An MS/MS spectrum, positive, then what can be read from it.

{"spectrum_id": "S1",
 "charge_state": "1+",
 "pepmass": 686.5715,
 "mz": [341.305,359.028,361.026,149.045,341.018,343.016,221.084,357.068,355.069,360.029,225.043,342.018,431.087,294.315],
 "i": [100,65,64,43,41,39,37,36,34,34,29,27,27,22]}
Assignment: Formula only (level 4): ion C43H76NO5+; adduct uncertain. It comes off at 59.8 min.
Peak formulas, by exact mass: 341.305 = C21H41O3+ | 294.315 = C20H40N+ | 221.084 = C15H11NO+• | 149.045 = C5H9O5+

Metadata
Organism: Mus musculus
Instrument: LTQ Orbitrap Velos Pro
Sample metadata: time: 1 days; treatment: mock inoculation (PBS); material: lung; method: lipidomics LC-MS/MS positive mode, LTQ Orbitrap Velos Pro
Dataset: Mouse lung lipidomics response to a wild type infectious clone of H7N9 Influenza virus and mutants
